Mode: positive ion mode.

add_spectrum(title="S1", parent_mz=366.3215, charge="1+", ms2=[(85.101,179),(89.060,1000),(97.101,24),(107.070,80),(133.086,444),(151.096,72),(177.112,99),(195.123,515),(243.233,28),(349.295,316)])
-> Likely formula C19H40O5 ([M+NH4]+, ion C19H44NO5+). Likely class: Organooxygen compounds. RT 454 s.
Structure candidates for C19H40O5 [M+NH4]+, most likely first: 2-[2-[2-(2-undecoxyethoxy)ethoxy]ethoxy]ethanol, CCCCCCCCCCCOCCOCCOCCOCCO: 0.49; none of these: 0.51
Peak formulas, by exact mass: m/z 85.101 C6H13+; m/z 107.070 C4H11O3+; m/z 151.096 C6H15O4+; m/z 195.123 C8H19O5+; m/z 349.295 C19H41O5+ (NH3 lost)

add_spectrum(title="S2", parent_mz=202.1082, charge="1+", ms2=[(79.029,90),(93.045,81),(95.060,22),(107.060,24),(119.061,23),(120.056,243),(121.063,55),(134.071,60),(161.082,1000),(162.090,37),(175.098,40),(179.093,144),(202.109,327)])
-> Composition C10H12N5+; not identified further. RT 466 s.
Peak formulas, by exact mass: m/z 79.029 C4H3N2+; m/z 93.045 C5H5N2+; m/z 120.056 C6H6N3+ (C4H6N2 lost); m/z 134.071 C7H8N3+ (C3H4N2 lost); m/z 161.082 C8H9N4+ (C2H3N lost); m/z 202.109 C10H12N5+ (precursor)

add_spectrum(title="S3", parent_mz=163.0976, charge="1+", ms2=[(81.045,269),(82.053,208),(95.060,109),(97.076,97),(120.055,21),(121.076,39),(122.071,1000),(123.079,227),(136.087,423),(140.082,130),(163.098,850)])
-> Composition C8H11N4+; not identified further. RT 459 s.
Peak formulas, by exact mass: m/z 81.045 C4H5N2+ (C4H6N2 lost); m/z 95.060 C5H7N2+ (C3H4N2 lost); m/z 97.076 C5H9N2+ (C3H2N2 lost); m/z 122.071 C6H8N3+ (C2H3N lost); m/z 123.079 C6H9N3+•; m/z 136.087 C7H10N3+ (HCN lost); m/z 163.098 C8H11N4+ (precursor)

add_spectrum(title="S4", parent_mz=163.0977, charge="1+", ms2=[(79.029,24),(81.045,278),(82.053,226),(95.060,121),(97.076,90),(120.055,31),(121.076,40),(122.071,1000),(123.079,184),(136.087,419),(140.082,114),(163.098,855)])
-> Composition C8H11N4+; not identified further. RT 471 s.
Peak formulas, by exact mass: m/z 81.045 C4H5N2+ (C4H6N2 lost); m/z 95.060 C5H7N2+ (C3H4N2 lost); m/z 97.076 C5H9N2+ (C3H2N2 lost); m/z 122.071 C6H8N3+ (C2H3N lost); m/z 123.079 C6H9N3+•; m/z 136.087 C7H10N3+ (HCN lost); m/z 163.098 C8H11N4+ (precursor)

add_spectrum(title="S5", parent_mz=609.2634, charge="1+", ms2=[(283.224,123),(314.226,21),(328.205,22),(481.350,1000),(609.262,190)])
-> Unknown. RT 467 s.

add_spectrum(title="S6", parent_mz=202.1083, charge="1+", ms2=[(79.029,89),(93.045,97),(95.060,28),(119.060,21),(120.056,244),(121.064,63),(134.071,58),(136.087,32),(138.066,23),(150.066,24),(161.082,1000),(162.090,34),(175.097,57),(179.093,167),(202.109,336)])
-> Composition C10H12N5+; not identified further. RT 461 s.
Peak formulas, by exact mass: m/z 79.029 C4H3N2+; m/z 93.045 C5H5N2+; m/z 120.056 C6H6N3+ (C4H6N2 lost); m/z 134.071 C7H8N3+ (C3H4N2 lost); m/z 161.082 C8H9N4+ (C2H3N lost); m/z 175.097 C9H11N4+ (HCN lost); m/z 202.109 C10H12N5+ (precursor)

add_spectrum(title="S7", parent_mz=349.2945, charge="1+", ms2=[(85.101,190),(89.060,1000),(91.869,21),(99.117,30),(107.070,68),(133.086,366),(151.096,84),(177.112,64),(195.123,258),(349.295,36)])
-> Composition C19H41O5+; not identified further. Likely class: Organooxygen compounds. RT 468 s.
Peak formulas, by exact mass: m/z 85.101 C6H13+; m/z 107.070 C4H11O3+; m/z 151.096 C6H15O4+; m/z 195.123 C8H19O5+; m/z 349.295 C19H41O5+ (precursor)

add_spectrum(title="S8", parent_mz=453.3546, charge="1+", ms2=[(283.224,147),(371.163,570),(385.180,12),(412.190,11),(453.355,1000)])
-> Unassigned. RT 454 s.

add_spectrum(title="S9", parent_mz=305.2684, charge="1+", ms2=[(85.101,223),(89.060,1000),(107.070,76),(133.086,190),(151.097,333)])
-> Composition C17H37O4+; not identified further. Likely class: Organooxygen compounds. RT 472 s.
Peak formulas, by exact mass: m/z 85.101 C6H13+; m/z 107.070 C4H11O3+; m/z 151.097 C6H15O4+

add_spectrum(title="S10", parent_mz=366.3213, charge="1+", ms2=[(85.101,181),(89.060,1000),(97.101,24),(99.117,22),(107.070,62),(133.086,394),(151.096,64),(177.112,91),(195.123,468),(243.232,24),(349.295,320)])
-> Likely formula C19H40O5 ([M+NH4]+, ion C19H44NO5+). RT 465 s.
Structure candidates for C19H40O5 [M+NH4]+, most likely first: 2-[2-[2-(2-undecoxyethoxy)ethoxy]ethoxy]ethanol, CCCCCCCCCCCOCCOCCOCCOCCO: 0.49; none of these: 0.51
Peak formulas, by exact mass: m/z 85.101 C6H13+; m/z 107.070 C4H11O3+; m/z 151.096 C6H15O4+; m/z 195.123 C8H19O5+; m/z 349.295 C19H41O5+ (NH3 lost)

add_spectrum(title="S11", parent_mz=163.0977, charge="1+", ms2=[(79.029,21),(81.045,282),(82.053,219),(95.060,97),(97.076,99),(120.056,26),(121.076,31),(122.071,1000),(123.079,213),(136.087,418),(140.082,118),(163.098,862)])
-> Composition C8H11N4+; not identified further. RT 465 s.
Peak formulas, by exact mass: m/z 81.045 C4H5N2+ (C4H6N2 lost); m/z 95.060 C5H7N2+ (C3H4N2 lost); m/z 97.076 C5H9N2+ (C3H2N2 lost); m/z 122.071 C6H8N3+ (C2H3N lost); m/z 123.079 C6H9N3+•; m/z 136.087 C7H10N3+ (HCN lost); m/z 163.098 C8H11N4+ (precursor)

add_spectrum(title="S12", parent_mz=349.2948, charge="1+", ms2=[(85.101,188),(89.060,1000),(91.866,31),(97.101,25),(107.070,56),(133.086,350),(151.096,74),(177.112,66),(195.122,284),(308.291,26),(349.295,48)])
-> Likely formula C19H40O5 ([M+H]+, ion C19H41O5+). Likely class: Organooxygen compounds. RT 457 s.
Structure candidates for C19H40O5 [M+H]+, most likely first: 2-[2-[2-(2-undecoxyethoxy)ethoxy]ethoxy]ethanol, CCCCCCCCCCCOCCOCCOCCOCCO: 0.43; 2-[2-[2-[2-(3-methyldecoxy)ethoxy]ethoxy]ethoxy]ethanol, CCCCCCCC(C)CCOCCOCCOCCOCCO: 0.06; 2-[2-[2-[2-(2-methyldecoxy)ethoxy]ethoxy]ethoxy]ethanol, CCCCCCCCC(C)COCCOCCOCCOCCO: 0.05; 2-[2-[2-[2-(9-methyldecoxy)ethoxy]ethoxy]ethoxy]ethanol, CC(C)CCCCCCCCOCCOCCOCCOCCO: 0.04; 2-[2-[2-[2-(4-methyldecoxy)ethoxy]ethoxy]ethoxy]ethanol, CCCCCCC(C)CCCOCCOCCOCCOCCO: 0.03; none of these: 0.39
Peak formulas, by exact mass: m/z 85.101 C6H13+; m/z 107.070 C4H11O3+; m/z 151.096 C6H15O4+; m/z 195.122 C8H19O5+; m/z 349.295 C19H41O5+ (precursor)

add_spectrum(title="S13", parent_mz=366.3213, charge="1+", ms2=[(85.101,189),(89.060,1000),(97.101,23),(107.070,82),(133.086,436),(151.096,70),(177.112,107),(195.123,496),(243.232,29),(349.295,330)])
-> Likely formula C19H40O5 ([M+NH4]+, ion C19H44NO5+). RT 470 s.
Structure candidates for C19H40O5 [M+NH4]+, most likely first: 2-[2-[2-(2-undecoxyethoxy)ethoxy]ethoxy]ethanol, CCCCCCCCCCCOCCOCCOCCOCCO: 0.49; none of these: 0.51
Peak formulas, by exact mass: m/z 85.101 C6H13+; m/z 107.070 C4H11O3+; m/z 151.096 C6H15O4+; m/z 195.123 C8H19O5+; m/z 349.295 C19H41O5+ (NH3 lost)

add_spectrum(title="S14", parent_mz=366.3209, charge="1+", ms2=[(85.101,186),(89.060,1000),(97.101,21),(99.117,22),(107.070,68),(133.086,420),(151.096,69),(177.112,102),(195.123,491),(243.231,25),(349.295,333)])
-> Likely formula C19H40O5 ([M+NH4]+, ion C19H44NO5+). Likely class: Organooxygen compounds. RT 460 s.
Structure candidates for C19H40O5 [M+NH4]+, most likely first: 2-[2-[2-(2-undecoxyethoxy)ethoxy]ethoxy]ethanol, CCCCCCCCCCCOCCOCCOCCOCCO: 0.49; none of these: 0.51
Peak formulas, by exact mass: m/z 85.101 C6H13+; m/z 107.070 C4H11O3+; m/z 151.096 C6H15O4+; m/z 195.123 C8H19O5+; m/z 349.295 C19H41O5+ (NH3 lost)

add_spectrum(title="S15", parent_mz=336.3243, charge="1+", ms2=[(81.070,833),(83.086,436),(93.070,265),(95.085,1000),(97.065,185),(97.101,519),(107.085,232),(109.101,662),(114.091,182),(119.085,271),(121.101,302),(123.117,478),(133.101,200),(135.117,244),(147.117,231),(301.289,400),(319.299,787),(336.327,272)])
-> Likely formula C22H41NO ([M+H]+, ion C22H42NO+). RT 457 s.
Peak formulas, by exact mass: m/z 81.070 C6H9+; m/z 83.086 C6H11+; m/z 93.070 C7H9+; m/z 95.085 C7H11+; m/z 97.065 C6H9O+; m/z 97.101 C7H13+; m/z 107.085 C8H11+; m/z 109.101 C8H13+; m/z 114.091 C6H12NO+; m/z 119.085 C9H11+; m/z 121.101 C9H13+; m/z 123.117 C9H15+; m/z 133.101 C10H13+; m/z 135.117 C10H15+; m/z 147.117 C11H15+; m/z 301.289 C22H37+ (H2O + NH3 lost); m/z 319.299 C22H39O+ (NH3 lost); m/z 336.327 C22H42NO+ (precursor)

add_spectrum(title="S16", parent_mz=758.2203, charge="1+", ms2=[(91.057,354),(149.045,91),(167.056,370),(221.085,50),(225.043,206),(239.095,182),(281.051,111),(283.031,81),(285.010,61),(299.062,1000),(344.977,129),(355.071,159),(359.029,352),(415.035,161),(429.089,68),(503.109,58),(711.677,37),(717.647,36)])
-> Unknown. RT 476 s.

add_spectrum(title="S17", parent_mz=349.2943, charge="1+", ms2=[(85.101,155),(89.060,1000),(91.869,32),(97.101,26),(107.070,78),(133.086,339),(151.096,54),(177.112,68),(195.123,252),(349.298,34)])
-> Likely formula C19H40O5 ([M+H]+, ion C19H41O5+). Likely class: Organooxygen compounds. RT 473 s.
Structure candidates for C19H40O5 [M+H]+, most likely first: 2-[2-[2-(2-undecoxyethoxy)ethoxy]ethoxy]ethanol, CCCCCCCCCCCOCCOCCOCCOCCO: 0.43; 2-[2-[2-[2-(3-methyldecoxy)ethoxy]ethoxy]ethoxy]ethanol, CCCCCCCC(C)CCOCCOCCOCCOCCO: 0.06; 2-[2-[2-[2-(2-methyldecoxy)ethoxy]ethoxy]ethoxy]ethanol, CCCCCCCCC(C)COCCOCCOCCOCCO: 0.05; 2-[2-[2-[2-(9-methyldecoxy)ethoxy]ethoxy]ethoxy]ethanol, CC(C)CCCCCCCCOCCOCCOCCOCCO: 0.04; 2-[2-[2-[2-(4-methyldecoxy)ethoxy]ethoxy]ethoxy]ethanol, CCCCCCC(C)CCCOCCOCCOCCOCCO: 0.03; none of these: 0.39
Peak formulas, by exact mass: m/z 85.101 C6H13+; m/z 107.070 C4H11O3+; m/z 151.096 C6H15O4+; m/z 195.123 C8H19O5+; m/z 349.298 C19H41O5+ (precursor)

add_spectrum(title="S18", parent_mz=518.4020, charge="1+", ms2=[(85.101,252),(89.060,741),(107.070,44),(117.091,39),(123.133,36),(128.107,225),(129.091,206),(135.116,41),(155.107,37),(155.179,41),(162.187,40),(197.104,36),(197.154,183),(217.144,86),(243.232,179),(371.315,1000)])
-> Composition C28H56NO7+; not identified further. RT 474 s.
Peak formulas, by exact mass: m/z 85.101 C6H13+; m/z 107.070 C4H11O3+; m/z 129.091 C7H13O2+; m/z 135.116 C10H15+; m/z 155.179 C11H23+; m/z 197.154 C12H21O2+; m/z 217.144 C11H21O4+; m/z 243.232 C15H31O2+; m/z 371.315 C22H43O4+

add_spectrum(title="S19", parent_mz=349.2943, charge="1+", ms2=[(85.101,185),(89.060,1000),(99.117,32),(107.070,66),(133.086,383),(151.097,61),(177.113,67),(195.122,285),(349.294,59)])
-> Composition C19H41O5+; not identified further. Likely class: Organooxygen compounds. Possibly an in-source product of S14. RT 462 s.
Peak formulas, by exact mass: m/z 85.101 C6H13+; m/z 107.070 C4H11O3+; m/z 151.097 C6H15O4+; m/z 195.122 C8H19O5+; m/z 349.294 C19H41O5+ (precursor)

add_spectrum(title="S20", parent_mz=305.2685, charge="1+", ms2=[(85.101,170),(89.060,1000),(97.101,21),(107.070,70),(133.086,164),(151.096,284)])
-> Composition C17H37O4+; not identified further. Likely class: Organooxygen compounds. RT 461 s.
Peak formulas, by exact mass: m/z 85.101 C6H13+; m/z 107.070 C4H11O3+; m/z 151.096 C6H15O4+

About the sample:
Source given for the study: environmental samples
MS platform: Q Exactive
Run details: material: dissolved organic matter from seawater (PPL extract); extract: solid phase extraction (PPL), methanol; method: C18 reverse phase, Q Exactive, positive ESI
Study: Lab ETNP 2017 and 2018
